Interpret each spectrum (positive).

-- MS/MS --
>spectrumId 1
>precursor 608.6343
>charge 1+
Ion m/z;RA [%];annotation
268.299;100;C18H38N+
590.621;75;C40H80NO+
608.630;58;C40H82NO2+ (precursor)
506.343;34;
508.065;31;
387.151;30;
286.309;26;C18H40NO+
90.085;21;
89.889;20;
50.969;20;
ID: Composition C40H82NO2+; not identified further. Confidence 0.98.
Possible structures for C40H81NO2 [M+H]+ (probability): N-[(2S,3R)-3-hydroxyoctadecan-2-yl]docosanamide, CCCCCCCCCCCCCCCCCCCCCC(=O)NC(C)C(O)CCCCCCCCCCCCCCC, p=11%; other, p=89%

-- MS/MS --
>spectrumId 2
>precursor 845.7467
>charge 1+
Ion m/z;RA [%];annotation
184.073;100;C5H15NO4P+
600.188;6;
715.199;6;
768.283;5;
772.521;5;
313.272;5;C19H37O3+
441.247;5;
465.804;4;
453.235;4;
459.946;4;
208.240;4;
ID: [M+H]+ of SM 44:0;O2, C49H101N2O6P (rule-based lipid annotation).

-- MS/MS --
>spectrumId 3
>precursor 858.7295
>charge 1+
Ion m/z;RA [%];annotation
184.073;100;C5H15NO4P+
858.728;10;C50H101NO7P+ (precursor)
ID: Lipid PC O-42:1 (C50H100NO7P, [M+H]+); chains and positions are not fixed. Confidence 1.00.

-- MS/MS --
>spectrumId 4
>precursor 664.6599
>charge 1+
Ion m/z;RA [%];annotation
264.268;100;C18H34N+
278.283;43;C19H36N+
646.646;19;C43H84NO2+
401.485;14;
300.268;13;C21H34N+
506.763;13;
540.096;13;
248.915;12;
282.277;12;C18H36NO+
155.863;11;
ID: Level 3: Cer 43:1;O2 | C43H85NO3 | [M+H]+.

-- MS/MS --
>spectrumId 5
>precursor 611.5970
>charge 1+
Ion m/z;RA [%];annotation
313.273;100;C19H37O3+
71.085;20;C5H11+
57.070;18;C4H9+
593.585;18;C39H77O3+
85.101;13;C6H13+
353.971;10;
341.300;8;
534.690;8;
83.085;8;C6H11+
57.034;7;C3H5O+
188.244;7;
174.809;7;
ID: Composition C39H79O4+; not identified further. Class: Glycerolipids. Confidence 1.00.

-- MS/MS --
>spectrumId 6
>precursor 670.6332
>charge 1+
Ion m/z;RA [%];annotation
635.592;100;
313.273;95;C19H37O3+
397.367;82;C25H49O3+
59.061;34;
508.190;32;
159.037;30;
508.498;25;
57.070;21;C4H9+
ID: Head-group and chain ions give diacylglycerol: DG 16:0_22:0, C41H80O5, [M+NH4]+.

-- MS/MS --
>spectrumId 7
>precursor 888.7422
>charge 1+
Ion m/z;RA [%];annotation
184.072;100;C5H15NO4P+
888.741;16;C51H103NO8P+ (precursor)
389.671;12;
190.883;11;
234.190;10;
64.094;9;
ID: [M+H]+ of PC 43:0, C51H102NO8P (rule-based lipid annotation). Sum composition; the individual chains are not resolved.

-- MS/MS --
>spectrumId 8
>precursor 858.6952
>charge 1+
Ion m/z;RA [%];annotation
184.073;100;C5H15NO4P+
717.669;100;
820.925;19;
741.243;17;
634.560;16;
60.931;9;
ID: Level 4: C49H97NO8P+.

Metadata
Organism: Homo sapiens
Instrument: Thermo Q Exactive Orbitrap
Sample: extract: butanol-methanol 1:1; genotype: THEM6 overexpression; strain: CWR22res; material: prostate cancer cells; condition: CWR22res_T6_OE; chromatography: Reversed phase; Acquity CSH C18 (100 x 2.1mm, 1.7um)
Dataset: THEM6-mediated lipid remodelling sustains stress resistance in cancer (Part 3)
